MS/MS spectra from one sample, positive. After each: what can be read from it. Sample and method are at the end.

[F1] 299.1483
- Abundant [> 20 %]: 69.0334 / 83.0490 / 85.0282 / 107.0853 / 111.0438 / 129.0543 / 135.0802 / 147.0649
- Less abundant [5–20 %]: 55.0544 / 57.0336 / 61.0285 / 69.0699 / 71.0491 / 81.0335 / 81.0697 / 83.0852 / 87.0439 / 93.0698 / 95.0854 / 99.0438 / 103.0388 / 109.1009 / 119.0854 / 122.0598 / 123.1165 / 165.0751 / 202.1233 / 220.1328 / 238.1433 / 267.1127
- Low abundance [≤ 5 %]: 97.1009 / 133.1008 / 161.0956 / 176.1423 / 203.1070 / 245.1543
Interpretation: C15H23O6+; most likely C15H22O6 as [M+H]+. No structure assigned. Confidence 0.95. tR 3.6 min.
Peaks: 55.0544 = C4H7+; 57.0336 = C3H5O+; 61.0285 = C2H5O2+; 69.0334 = C4H5O+; 69.0699 = C5H9+; 71.0491 = C4H7O+; 81.0335 = C5H5O+; 81.0697 = C6H9+; 83.0490 = C5H7O+; 83.0852 = C6H11+; 85.0282 = C4H5O2+; 87.0439 = C4H7O2+; 93.0698 = C7H9+; 95.0854 = C7H11+; 97.1009 = C7H13+; 99.0438 = C5H7O2+; 103.0388 = C4H7O3+ loss of C11H16O3; 107.0853 = C8H11+ loss of C7H12O6; 109.1009 = C8H13+ loss of C7H10O6; 111.0438 = C6H7O2+ loss of C9H16O4; 119.0854 = C9H11+ loss of C6H12O6; 123.1165 = C9H15+ loss of C6H8O6; 129.0543 = C6H9O3+ loss of C9H14O3; 133.1008 = C10H13+ loss of C5H10O6; 135.0802 = C9H11O+ loss of C6H12O5; 147.0649 = C6H11O4+ loss of C9H12O2; 161.0956 = C11H13O+ loss of C4H10O5; 165.0751 = C6H13O5+ loss of C9H10O; 203.1070 = C13H15O2+ loss of C2H8O4
Candidates for C15H22O6 [M+H]+, with the chance of each: Cc1ccc(C2OCC(O)C(C(O)C(O)CO)O2)cc1C (0.14); Cc1ccc(C2OC(CO)C(O)C(C(O)CO)O2)cc1C (0.11); Cc1ccc(C2OCC(O)C(C(O)C(O)CO)O2)c(C)c1 (0.05); other (0.70)

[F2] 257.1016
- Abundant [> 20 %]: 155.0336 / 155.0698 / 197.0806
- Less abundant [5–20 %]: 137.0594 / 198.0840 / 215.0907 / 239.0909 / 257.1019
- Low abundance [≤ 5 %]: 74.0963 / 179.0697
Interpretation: C12H17O6+; most likely C12H16O6 as [M+H]+. No structure assigned. Confidence 0.86. tR 3.6 min.
Peaks: 137.0594 = C8H9O2+ loss of C4H8O4; 155.0336 = C7H7O4+ loss of C5H10O2; 155.0698 = C8H11O3+ loss of C4H6O3; 179.0697 = C10H11O3+ loss of C2H6O3; 197.0806 = C10H13O4+ loss of C2H4O2; 215.0907 = C10H15O5+ loss of C2H2O; 239.0909 = C12H15O5+ loss of H2O; 257.1019 = C12H17O6+ precursor

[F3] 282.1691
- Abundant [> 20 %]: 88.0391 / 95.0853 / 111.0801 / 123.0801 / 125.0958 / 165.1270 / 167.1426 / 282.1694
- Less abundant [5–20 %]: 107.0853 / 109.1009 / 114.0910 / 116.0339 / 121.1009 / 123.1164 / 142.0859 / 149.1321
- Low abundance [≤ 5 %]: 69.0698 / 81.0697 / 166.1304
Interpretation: Ion formula C15H24NO4+; adduct and structure open. Confidence 0.99. tR 3.6 min.
Peaks: 69.0698 = C5H9+; 81.0697 = C6H9+; 88.0391 = C3H6NO2+ loss of C12H18O2; 95.0853 = C7H11+ loss of C8H13NO4; 107.0853 = C8H11+ loss of C7H13NO4; 109.1009 = C8H13+ loss of C7H11NO4; 111.0801 = C7H11O+ loss of C8H13NO3; 114.0910 = C6H12NO+ loss of C9H12O3; 116.0339 = C4H6NO3+ loss of C11H18O; 123.0801 = C8H11O+ loss of C7H13NO3; 123.1164 = C9H15+ loss of C6H9NO4; 125.0958 = C8H13O+ loss of C7H11NO3; 142.0859 = C7H12NO2+ loss of C8H12O2; 149.1321 = C11H17+ loss of C4H7NO4; 165.1270 = C11H17O+ loss of C4H7NO3; 167.1426 = C11H19O+ loss of C4H5NO3; 282.1694 = C15H24NO4+ precursor

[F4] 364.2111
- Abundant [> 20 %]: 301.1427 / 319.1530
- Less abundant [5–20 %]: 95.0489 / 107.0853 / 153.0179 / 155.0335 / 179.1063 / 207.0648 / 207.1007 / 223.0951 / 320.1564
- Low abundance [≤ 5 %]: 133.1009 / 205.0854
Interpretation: Ion formula C20H30NO5+; adduct and structure open. Confidence 0.98. tR 3.6 min.
Peaks: 95.0489 = C6H7O+; 107.0853 = C8H11+; 133.1009 = C10H13+; 153.0179 = C7H5O4+; 155.0335 = C7H7O4+; 179.1063 = C11H15O2+ loss of C9H15NO3; 205.0854 = C12H13O3+ loss of C8H17NO2; 207.0648 = C11H11O4+ loss of C9H19NO; 207.1007 = C12H15O3+ loss of C8H15NO2; 223.0951 = C12H15O4+ loss of C8H15NO; 301.1427 = C18H21O4+ loss of C2H9NO; 319.1530 = C18H23O5+ loss of C2H7N

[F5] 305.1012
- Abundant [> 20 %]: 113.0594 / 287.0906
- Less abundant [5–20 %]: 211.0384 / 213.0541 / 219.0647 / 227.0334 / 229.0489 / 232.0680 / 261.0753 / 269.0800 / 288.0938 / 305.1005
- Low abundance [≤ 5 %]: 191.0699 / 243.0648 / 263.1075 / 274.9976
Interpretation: C16H17O6+; most likely C16H16O6 as [M+H]+. No structure assigned. Confidence 0.99. tR 3.6 min.
Peaks: 113.0594 = C6H9O2+ loss of C10H8O4; 191.0699 = C11H11O3+ loss of C5H6O3; 211.0384 = C13H7O3+ loss of C3H10O3; 213.0541 = C13H9O3+ loss of C3H8O3; 219.0647 = C12H11O4+ loss of C4H6O2; 227.0334 = C13H7O4+ loss of C3H10O2; 229.0489 = C13H9O4+ loss of C3H8O2; 243.0648 = C14H11O4+ loss of C2H6O2; 261.0753 = C14H13O5+ loss of C2H4O; 269.0800 = C16H13O4+ loss of 2 H2O; 287.0906 = C16H15O5+ loss of H2O; 305.1005 = C16H17O6+ precursor

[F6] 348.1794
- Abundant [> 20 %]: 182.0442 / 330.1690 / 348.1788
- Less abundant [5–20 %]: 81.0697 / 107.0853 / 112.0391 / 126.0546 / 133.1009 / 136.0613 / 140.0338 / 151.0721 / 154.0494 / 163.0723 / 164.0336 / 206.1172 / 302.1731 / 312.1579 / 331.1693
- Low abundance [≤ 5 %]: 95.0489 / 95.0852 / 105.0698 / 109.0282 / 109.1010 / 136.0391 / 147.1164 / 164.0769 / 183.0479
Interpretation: C19H26NO5+; most likely C19H25NO5 as [M+H]+. No structure assigned. Confidence 0.96. tR 3.7 min.
Peaks: 81.0697 = C6H9+; 95.0489 = C6H7O+; 95.0852 = C7H11+; 105.0698 = C8H9+; 107.0853 = C8H11+; 109.0282 = C6H5O2+; 109.1010 = C8H13+; 112.0391 = C5H6NO2+; 126.0546 = C6H8NO2+; 133.1009 = C10H13+; 136.0391 = C7H6NO2+; 140.0338 = C6H6NO3+; 147.1164 = C11H15+; 154.0494 = C7H8NO3+ loss of C12H18O2; 164.0336 = C8H6NO3+ loss of C11H20O2; 182.0442 = C8H8NO4+ loss of C11H18O; 206.1172 = C12H16NO2+ loss of C7H10O3; 312.1579 = C19H22NO3+ loss of 2 H2O; 330.1690 = C19H24NO4+ loss of H2O; 348.1788 = C19H26NO5+ precursor

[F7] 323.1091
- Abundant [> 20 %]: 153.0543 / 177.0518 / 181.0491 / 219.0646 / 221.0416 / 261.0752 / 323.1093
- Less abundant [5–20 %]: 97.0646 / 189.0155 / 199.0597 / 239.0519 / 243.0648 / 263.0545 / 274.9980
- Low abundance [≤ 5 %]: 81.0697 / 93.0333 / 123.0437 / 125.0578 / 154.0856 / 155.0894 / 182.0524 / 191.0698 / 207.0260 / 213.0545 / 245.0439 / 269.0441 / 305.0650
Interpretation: C14H20NaO7+; most likely C14H20O7 as [M+Na]+. No structure assigned. Confidence 0.94. tR 3.7 min.
Peaks: 81.0697 = C6H9+; 93.0333 = C6H5O+; 97.0646 = C6H9O+; 123.0437 = C7H7O2+; 125.0578 = C5H10NaO2+ loss of C9H10O5; 153.0543 = C8H9O3+ loss of C6H11NaO4; 177.0518 = C8H10NaO3+ loss of C6H10O4; 181.0491 = C9H9O4+ loss of C5H11NaO3; 189.0155 = C8H6NaO4+ loss of C6H14O3; 191.0698 = C11H11O3+ loss of C3H9NaO4; 199.0597 = C9H11O5+ loss of C5H9NaO2; 207.0260 = C8H8NaO5+ loss of C6H12O2; 213.0545 = C13H9O3+ loss of CH11NaO4; 219.0646 = C12H11O4+ loss of C2H9NaO3; 221.0416 = C9H10NaO5+ loss of C5H10O2; 239.0519 = C9H12NaO6+ loss of C5H8O; 323.1093 = C14H20NaO7+ precursor

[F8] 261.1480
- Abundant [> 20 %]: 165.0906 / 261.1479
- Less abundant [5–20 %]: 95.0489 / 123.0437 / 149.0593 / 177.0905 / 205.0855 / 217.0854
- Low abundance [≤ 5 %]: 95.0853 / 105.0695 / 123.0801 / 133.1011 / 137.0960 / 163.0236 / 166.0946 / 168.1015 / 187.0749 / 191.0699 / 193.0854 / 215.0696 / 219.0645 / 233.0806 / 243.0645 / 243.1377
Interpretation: Ion formula C16H21O3+; adduct and structure open. Confidence 0.99. tR 3.7 min.
Peaks: 95.0489 = C6H7O+ loss of C10H14O2; 95.0853 = C7H11+ loss of C9H10O3; 105.0695 = C8H9+ loss of C8H12O3; 123.0437 = C7H7O2+ loss of C9H14O; 123.0801 = C8H11O+ loss of C8H10O2; 133.1011 = C10H13+ loss of C6H8O3; 137.0960 = C9H13O+ loss of C7H8O2; 149.0593 = C9H9O2+ loss of C7H12O; 165.0906 = C10H13O2+ loss of C6H8O; 177.0905 = C11H13O2+ loss of C5H8O; 187.0749 = C12H11O2+ loss of C4H10O; 191.0699 = C11H11O3+ loss of C5H10; 193.0854 = C11H13O3+ loss of C5H8; 205.0855 = C12H13O3+ loss of C4H8; 217.0854 = C13H13O3+ loss of C3H8; 243.1377 = C16H19O2+ loss of H2O; 261.1479 = C16H21O3+ precursor

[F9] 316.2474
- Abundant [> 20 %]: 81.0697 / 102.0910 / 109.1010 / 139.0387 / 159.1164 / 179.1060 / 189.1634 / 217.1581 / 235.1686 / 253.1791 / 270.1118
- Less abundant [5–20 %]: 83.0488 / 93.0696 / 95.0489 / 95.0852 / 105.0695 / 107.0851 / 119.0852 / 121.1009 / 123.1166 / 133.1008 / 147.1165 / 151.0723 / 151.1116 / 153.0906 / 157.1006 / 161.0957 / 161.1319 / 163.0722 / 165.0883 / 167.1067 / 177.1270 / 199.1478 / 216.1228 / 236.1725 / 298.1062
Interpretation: Ion formula C17H34NO4+; adduct and structure open. Confidence 0.98. tR 3.7 min.
Peaks: 81.0697 = C6H9+; 83.0488 = C5H7O+; 93.0696 = C7H9+; 95.0489 = C6H7O+; 95.0852 = C7H11+; 105.0695 = C8H9+; 107.0851 = C8H11+; 109.1010 = C8H13+; 119.0852 = C9H11+ loss of C8H23NO4; 123.1166 = C9H15+ loss of C8H19NO4; 133.1008 = C10H13+ loss of C7H21NO4; 139.0387 = C7H7O3+ loss of C10H27NO; 147.1165 = C11H15+ loss of C6H19NO4; 151.1116 = C10H15O+ loss of C7H19NO3; 153.0906 = C9H13O2+ loss of C8H21NO2; 157.1006 = C12H13+ loss of C5H21NO4; 159.1164 = C12H15+ loss of C5H19NO4; 161.0957 = C11H13O+ loss of C6H21NO3; 161.1319 = C12H17+ loss of C5H17NO4; 167.1067 = C10H15O2+ loss of C7H19NO2; 189.1634 = C14H21+ loss of C3H13NO4; 199.1478 = C15H19+ loss of C2H15NO4; 216.1228 = C10H18NO4+ loss of C7H16; 217.1581 = C15H21O+ loss of C2H13NO3; 235.1686 = C15H23O2+ loss of C2H11NO2; 253.1791 = C15H25O3+ loss of C2H9NO

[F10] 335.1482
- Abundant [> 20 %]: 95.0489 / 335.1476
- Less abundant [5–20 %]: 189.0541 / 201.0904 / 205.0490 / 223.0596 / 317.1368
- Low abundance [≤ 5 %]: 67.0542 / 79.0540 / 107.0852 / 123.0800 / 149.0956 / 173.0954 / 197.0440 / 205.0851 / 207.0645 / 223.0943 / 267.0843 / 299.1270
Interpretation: C18H23O6+; most likely C18H22O6 as [M+H]+. No structure assigned. Confidence 0.80. tR 3.7 min.
Peaks: 67.0542 = C5H7+; 79.0540 = C6H7+; 95.0489 = C6H7O+; 107.0852 = C8H11+; 123.0800 = C8H11O+; 149.0956 = C10H13O+ loss of C8H10O5; 173.0954 = C12H13O+ loss of C6H10O5; 189.0541 = C11H9O3+ loss of C7H14O3; 197.0440 = C9H9O5+ loss of C9H14O; 201.0904 = C13H13O2+ loss of C5H10O4; 205.0490 = C11H9O4+ loss of C7H14O2; 205.0851 = C12H13O3+ loss of C6H10O3; 207.0645 = C11H11O4+ loss of C7H12O2; 223.0596 = C11H11O5+ loss of C7H12O; 299.1270 = C18H19O4+ loss of 2 H2O; 317.1368 = C18H21O5+ loss of H2O; 335.1476 = C18H23O6+ precursor

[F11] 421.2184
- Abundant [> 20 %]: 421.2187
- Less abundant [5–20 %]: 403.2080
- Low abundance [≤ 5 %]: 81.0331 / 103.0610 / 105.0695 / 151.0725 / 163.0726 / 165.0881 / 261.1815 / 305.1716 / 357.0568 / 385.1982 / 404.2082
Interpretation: C21H34NaO7+; most likely C21H34O7 as [M+Na]+. No structure assigned. Confidence 0.96. tR 3.7 min.
Peaks: 81.0331 = C5H5O+; 105.0695 = C8H9+; 151.0725 = C7H12NaO2+; 163.0726 = C8H12NaO2+; 165.0881 = C8H14NaO2+; 261.1815 = C15H26NaO2+ loss of C6H8O5; 305.1716 = C16H26NaO4+ loss of C5H8O3; 403.2080 = C21H32NaO6+ loss of H2O; 421.2187 = C21H34NaO7+ precursor

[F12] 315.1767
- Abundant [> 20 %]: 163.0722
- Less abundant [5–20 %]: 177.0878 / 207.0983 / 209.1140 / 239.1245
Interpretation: Ion formula C12H23N6O4+; adduct and structure open. Another ion of the same compound would help confirm this. Confidence 0.92. tR 3.8 min.
Peaks: 163.0722 = C6H7N6+ loss of C6H16O4; 209.1140 = C8H13N6O+ loss of C4H10O3; 239.1245 = C9H15N6O2+ loss of C3H8O2

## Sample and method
Species: Alternaria
Acquired on: Q Exactive
Preparation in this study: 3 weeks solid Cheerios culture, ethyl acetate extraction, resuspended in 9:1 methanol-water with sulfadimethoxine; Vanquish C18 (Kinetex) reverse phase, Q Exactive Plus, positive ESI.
Extract: ethyl acetate
Method: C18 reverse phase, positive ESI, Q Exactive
Time: 3 weeks
Material: fungal culture extract
Study: Chemical and Genetic Fungal Diversity
